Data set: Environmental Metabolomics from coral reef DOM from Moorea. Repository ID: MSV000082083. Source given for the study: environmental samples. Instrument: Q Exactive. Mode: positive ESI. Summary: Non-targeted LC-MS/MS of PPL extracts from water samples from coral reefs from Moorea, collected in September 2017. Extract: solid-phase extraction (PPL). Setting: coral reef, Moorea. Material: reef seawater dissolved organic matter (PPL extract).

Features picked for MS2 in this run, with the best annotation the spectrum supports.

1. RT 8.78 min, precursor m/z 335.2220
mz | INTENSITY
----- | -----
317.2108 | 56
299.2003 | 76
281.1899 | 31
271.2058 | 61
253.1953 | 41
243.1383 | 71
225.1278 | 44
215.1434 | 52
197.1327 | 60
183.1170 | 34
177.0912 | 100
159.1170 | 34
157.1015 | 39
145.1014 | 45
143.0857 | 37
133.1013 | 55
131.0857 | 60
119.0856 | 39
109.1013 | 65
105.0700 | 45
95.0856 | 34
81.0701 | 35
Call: Likely formula C20H30O4 ([M+H]+, ion C20H31O4+).
Annotated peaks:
- 81.0701 C6H9+
- 95.0856 C7H11+
- 105.0700 C8H9+
- 109.1013 C8H13+
- 119.0856 C9H11+
- 133.1013 C10H13+
- 143.0857 C11H11+ loss of C9H20O4
- 157.1015 C12H13+ loss of C8H18O4
- 159.1170 C12H15+ loss of C8H16O4
- 177.0912 C11H13O2+ loss of C9H18O2
- 183.1170 C14H15+ loss of C6H16O4
- 215.1434 C15H19O+ loss of C5H12O3
- 253.1953 C19H25+ loss of CH6O4
- 271.2058 C19H27O+ loss of CH2O2 + H2O
- 281.1899 C20H25O+ loss of 3 H2O
- 299.2003 C20H27O2+ loss of 2 H2O
- 317.2108 C20H29O3+ loss of H2O

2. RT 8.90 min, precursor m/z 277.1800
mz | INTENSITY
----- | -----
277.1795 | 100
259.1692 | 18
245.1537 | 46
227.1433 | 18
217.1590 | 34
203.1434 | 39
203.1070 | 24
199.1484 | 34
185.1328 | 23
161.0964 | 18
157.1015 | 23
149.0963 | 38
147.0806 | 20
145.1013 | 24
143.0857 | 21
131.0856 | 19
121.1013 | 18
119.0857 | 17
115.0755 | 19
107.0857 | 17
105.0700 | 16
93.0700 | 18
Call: Ion formula C17H25O3+; adduct and structure open.
Annotated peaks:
- 93.0700 C7H9+ loss of C10H16O3
- 105.0700 C8H9+ loss of C9H16O3
- 107.0857 C8H11+ loss of C9H14O3
- 115.0755 C6H11O2+ loss of C11H14O
- 119.0857 C9H11+ loss of C8H14O3
- 121.1013 C9H13+ loss of C8H12O3
- 143.0857 C11H11+ loss of C6H14O3
- 147.0806 C10H11O+ loss of C7H14O2
- 149.0963 C10H13O+ loss of C7H12O2
- 157.1015 C12H13+ loss of C5H12O3
- 161.0964 C11H13O+ loss of C6H12O2
- 185.1328 C14H17+ loss of C3H8O3
- 199.1484 C15H19+ loss of C2H6O3
- 203.1070 C13H15O2+ loss of C4H10O
- 203.1434 C14H19O+ loss of C3H6O2
- 217.1590 C15H21O+ loss of C2H4O2
- 227.1433 C16H19O+ loss of CH6O2
- 245.1537 C16H21O2+ loss of CH4O
- 259.1692 C17H23O2+ loss of H2O
- 277.1795 C17H25O3+ (precursor)

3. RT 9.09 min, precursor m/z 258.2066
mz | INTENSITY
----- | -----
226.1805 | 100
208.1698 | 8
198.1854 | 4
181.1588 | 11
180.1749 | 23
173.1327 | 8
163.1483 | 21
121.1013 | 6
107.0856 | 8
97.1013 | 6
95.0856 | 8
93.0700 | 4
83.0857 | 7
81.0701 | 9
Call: Ion formula C14H28NO3+; adduct and structure open.
Annotated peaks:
- 81.0701 C6H9+ loss of C8H19NO3
- 83.0857 C6H11+ loss of C8H17NO3
- 95.0856 C7H11+ loss of C7H17NO3
- 97.1013 C7H13+ loss of C7H15NO3
- 107.0856 C8H11+ loss of C6H17NO3
- 121.1013 C9H13+ loss of C5H15NO3
- 163.1483 C12H19+ loss of C2H9NO3
- 173.1327 C13H17+ loss of CH11NO3
- 180.1749 C12H22N+ loss of C2H6O3
- 181.1588 C12H21O+ loss of C2H7NO2
- 208.1698 C13H22NO+ loss of CH6O2
- 226.1805 C13H24NO2+ loss of CH4O

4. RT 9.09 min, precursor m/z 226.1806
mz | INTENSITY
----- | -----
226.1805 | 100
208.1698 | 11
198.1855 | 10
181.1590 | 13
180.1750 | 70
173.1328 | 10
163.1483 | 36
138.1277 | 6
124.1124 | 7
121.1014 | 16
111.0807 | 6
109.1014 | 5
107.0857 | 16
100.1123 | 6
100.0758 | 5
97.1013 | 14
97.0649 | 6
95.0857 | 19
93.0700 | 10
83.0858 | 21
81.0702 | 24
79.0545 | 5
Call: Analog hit: Brassylic acid | O=C(O)CCCCCCCCCCCC(=O)O | [M+H-H2O]+ | delta -0.9840 | +HN -O. Ion formula C13H24NO2+. Suggests O replaced by NH (such as acid to amide). The scaffold is a hypothesis. Co-elutes with 3, which gives this ion as a fragment: possibly formed in the source.
Annotated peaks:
- 79.0545 C6H7+ loss of C7H17NO2
- 81.0702 C6H9+ loss of C7H15NO2
- 83.0858 C6H11+ loss of C7H13NO2
- 93.0700 C7H9+ loss of C6H15NO2
- 95.0857 C7H11+ loss of C6H13NO2
- 97.0649 C6H9O+ loss of C7H15NO
- 97.1013 C7H13+ loss of C6H11NO2
- 100.0758 C5H10NO+ loss of C8H14O
- 107.0857 C8H11+ loss of C5H13NO2
- 109.1014 C8H13+ loss of C5H11NO2
- 111.0807 C7H11O+ loss of C6H13NO
- 121.1014 C9H13+ loss of C4H11NO2
- 124.1124 C8H14N+ loss of C5H10O2
- 138.1277 C9H16N+ loss of C4H8O2
- 163.1483 C12H19+ loss of CH5NO2
- 173.1328 C13H17+ loss of 2 H2O + NH3
- 180.1750 C12H22N+ loss of CH2O2
- 181.1590 C12H21O+ loss of CH3NO
- 208.1698 C13H22NO+ loss of H2O
- 226.1805 C13H24NO2+ (precursor)

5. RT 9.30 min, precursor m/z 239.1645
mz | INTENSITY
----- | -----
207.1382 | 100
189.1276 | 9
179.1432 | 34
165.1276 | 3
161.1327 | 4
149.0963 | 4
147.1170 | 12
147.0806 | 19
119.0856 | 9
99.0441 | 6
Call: Likely formula C14H22O3 ([M+H]+, ion C14H23O3+).
Annotated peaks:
- 99.0441 C5H7O2+ loss of C9H16O
- 119.0856 C9H11+ loss of C5H12O3
- 147.1170 C11H15+ loss of C3H8O3
- 161.1327 C12H17+ loss of C2H6O3
- 179.1432 C12H19O+ loss of C2H4O2
- 189.1276 C13H17O+ loss of CH6O2
- 207.1382 C13H19O2+ loss of CH4O

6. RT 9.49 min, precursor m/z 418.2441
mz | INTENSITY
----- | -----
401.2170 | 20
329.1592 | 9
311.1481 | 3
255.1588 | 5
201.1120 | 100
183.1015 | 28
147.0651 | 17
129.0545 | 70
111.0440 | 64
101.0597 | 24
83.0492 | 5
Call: Ion formula C20H36NO8+; adduct and structure open.
Annotated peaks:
- 83.0492 C5H7O+
- 101.0597 C5H9O2+
- 111.0440 C6H7O2+
- 129.0545 C6H9O3+
- 147.0651 C6H11O4+
- 183.1015 C10H15O3+
- 201.1120 C10H17O4+
- 255.1588 C14H23O4+ loss of C6H13NO4
- 329.1592 C16H25O7+ loss of C4H11NO
- 401.2170 C20H33O8+ loss of NH3

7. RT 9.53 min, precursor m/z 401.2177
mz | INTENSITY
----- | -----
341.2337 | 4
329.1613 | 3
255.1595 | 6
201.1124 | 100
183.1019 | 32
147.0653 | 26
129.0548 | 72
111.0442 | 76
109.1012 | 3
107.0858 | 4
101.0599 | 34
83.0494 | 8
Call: Ion formula C20H33O8+; adduct and structure open.
Annotated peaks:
- 83.0494 C5H7O+
- 101.0599 C5H9O2+
- 111.0442 C6H7O2+
- 129.0548 C6H9O3+
- 147.0653 C6H11O4+
- 183.1019 C10H15O3+
- 201.1124 C10H17O4+
- 255.1595 C14H23O4+ loss of C6H10O4

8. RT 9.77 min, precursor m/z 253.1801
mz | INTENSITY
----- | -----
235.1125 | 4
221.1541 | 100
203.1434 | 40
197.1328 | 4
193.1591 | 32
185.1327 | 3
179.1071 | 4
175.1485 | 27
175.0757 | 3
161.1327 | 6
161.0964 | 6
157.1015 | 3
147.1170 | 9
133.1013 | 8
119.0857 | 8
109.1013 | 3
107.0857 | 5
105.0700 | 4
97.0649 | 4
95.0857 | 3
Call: Ion formula C15H25O3+; adduct and structure open.
Annotated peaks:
- 107.0857 C8H11+ loss of C7H14O3
- 119.0857 C9H11+ loss of C6H14O3
- 133.1013 C10H13+ loss of C5H12O3
- 147.1170 C11H15+ loss of C4H10O3
- 161.1327 C12H17+ loss of C3H8O3
- 175.1485 C13H19+ loss of C2H6O3
- 179.1071 C11H15O2+ loss of C4H10O
- 193.1591 C13H21O+ loss of C2H4O2
- 203.1434 C14H19O+ loss of CH6O2
- 221.1541 C14H21O2+ loss of CH4O

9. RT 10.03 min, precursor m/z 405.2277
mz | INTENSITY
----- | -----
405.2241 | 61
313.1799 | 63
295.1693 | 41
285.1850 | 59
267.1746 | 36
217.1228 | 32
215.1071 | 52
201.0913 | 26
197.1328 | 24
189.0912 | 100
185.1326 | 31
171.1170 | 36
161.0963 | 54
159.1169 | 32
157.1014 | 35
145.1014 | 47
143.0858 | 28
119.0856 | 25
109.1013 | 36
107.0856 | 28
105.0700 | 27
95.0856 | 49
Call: Not annotated.

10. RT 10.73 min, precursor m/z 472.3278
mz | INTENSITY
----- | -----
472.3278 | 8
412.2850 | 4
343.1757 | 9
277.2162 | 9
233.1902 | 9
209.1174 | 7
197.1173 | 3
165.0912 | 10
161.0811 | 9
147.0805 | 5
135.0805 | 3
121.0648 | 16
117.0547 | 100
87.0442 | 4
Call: Likely formula C25H42O7 ([M+NH4]+, ion C25H46NO7+).
Annotated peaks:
- 117.0547 C5H9O3+
- 121.0648 C8H9O+
- 147.0805 C10H11O+
- 161.0811 C7H13O4+
- 165.0912 C10H13O2+
- 209.1174 C12H17O3+
- 233.1902 C16H25O+
- 277.2162 C18H29O2+ loss of C7H17NO5
- 343.1757 C17H27O7+ loss of C8H19N
- 472.3278 C25H46NO7+ (precursor)
Structure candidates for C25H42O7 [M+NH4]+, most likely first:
- COC(=O)COCCOCCOCCOCCOc1ccc(C(C)(C)CC(C)(C)C)cc1 (in silico) 0.21
- CCCCCCCCc1ccc(OCCOCCOCCOCCOCC(=O)OC)cc1 0.04
- other 0.75

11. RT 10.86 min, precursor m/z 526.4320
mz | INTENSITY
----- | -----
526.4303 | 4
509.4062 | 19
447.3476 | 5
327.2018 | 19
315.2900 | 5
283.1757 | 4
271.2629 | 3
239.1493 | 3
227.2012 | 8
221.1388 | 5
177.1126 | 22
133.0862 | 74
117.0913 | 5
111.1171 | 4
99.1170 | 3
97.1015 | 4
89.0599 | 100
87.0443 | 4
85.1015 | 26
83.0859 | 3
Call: Likely formula C27H56O8 ([M+NH4]+, ion C27H60NO8+).
Annotated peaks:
- 85.1015 C6H13+
- 87.0443 C4H7O2+
- 111.1171 C8H15+
- 117.0913 C6H13O2+
- 227.2012 C14H27O2+
- 283.1757 C12H27O7+
- 327.2018 C14H31O8+ loss of C13H29N
- 509.4062 C27H57O8+ loss of NH3
- 526.4303 C27H60NO8+ (precursor)
Structure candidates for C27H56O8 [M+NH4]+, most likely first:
- CCCCCCCCCCCCCOCCOCCOCCOCCOCCOCCOCCO 0.19
- CCCCCCCCCCCC(C)OCCOCCOCCOCCOCCOCCOCCO (in silico) 0.10
- other 0.71

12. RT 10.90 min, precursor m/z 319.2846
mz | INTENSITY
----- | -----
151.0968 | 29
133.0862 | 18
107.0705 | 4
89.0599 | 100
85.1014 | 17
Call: Neutral formula C18H38O4 ([M+H]+); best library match Triethylene Glycol Monododecyl Ether, SMILES CCCCCCCCCCCCOCCOCCOCCO. The spectrum does not place double bonds or branches.
Annotated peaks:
- 85.1014 C6H13+
- 107.0705 C4H11O3+
- 151.0968 C6H15O4+ loss of C12H24

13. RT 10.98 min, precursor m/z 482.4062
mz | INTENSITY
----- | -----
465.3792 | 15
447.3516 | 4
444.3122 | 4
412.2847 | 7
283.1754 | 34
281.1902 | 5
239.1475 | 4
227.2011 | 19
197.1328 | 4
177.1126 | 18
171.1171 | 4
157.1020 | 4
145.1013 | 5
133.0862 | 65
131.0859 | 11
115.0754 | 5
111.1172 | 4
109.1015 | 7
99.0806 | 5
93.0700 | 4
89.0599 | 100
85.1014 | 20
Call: Likely formula C25H52O7 ([M+NH4]+, ion C25H56NO7+).
Annotated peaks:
- 85.1014 C6H13+
- 93.0700 C7H9+
- 99.0806 C6H11O+
- 109.1015 C8H13+
- 111.1172 C8H15+
- 115.0754 C6H11O2+
- 157.1020 C12H13+
- 197.1328 C15H17+
- 227.2011 C14H27O2+
- 283.1754 C12H27O7+ loss of C13H29N
- 465.3792 C25H53O7+ loss of NH3
Structure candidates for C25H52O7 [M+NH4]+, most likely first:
- CCCCCCCCCCCCCOCCOCCOCCOCCOCCOCCO 0.30
- CC(C)CCCCCCCCCCOCCOCCOCCOCCOCCOCCO 0.09
- other 0.61

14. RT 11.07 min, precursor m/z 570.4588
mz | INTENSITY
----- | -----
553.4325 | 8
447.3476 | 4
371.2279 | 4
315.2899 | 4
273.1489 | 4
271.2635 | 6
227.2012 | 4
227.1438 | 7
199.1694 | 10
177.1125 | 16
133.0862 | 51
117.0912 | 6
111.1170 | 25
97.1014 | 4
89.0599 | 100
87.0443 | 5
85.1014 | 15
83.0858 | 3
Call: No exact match. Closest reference: Polidocanol, CCCCCCCCCCCCOCCOCCOCCOCCOCCOCCOCCOCCOCCO ([M+NH4]+ 600.4681), shifted by -30.0106 (-CH2O). Likely C29H60O9, observed as [M+NH4]+. The scaffold is a hypothesis.
Annotated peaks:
- 83.0858 C6H11+
- 85.1014 C6H13+
- 87.0443 C4H7O2+
- 89.0599 C4H9O2+
- 97.1014 C7H13+
- 111.1170 C8H15+
- 117.0912 C6H13O2+
- 133.0862 C6H13O3+
- 177.1125 C8H17O4+
- 271.2635 C17H35O2+
- 371.2279 C16H35O9+ loss of C13H29N
- 553.4325 C29H61O9+ loss of NH3
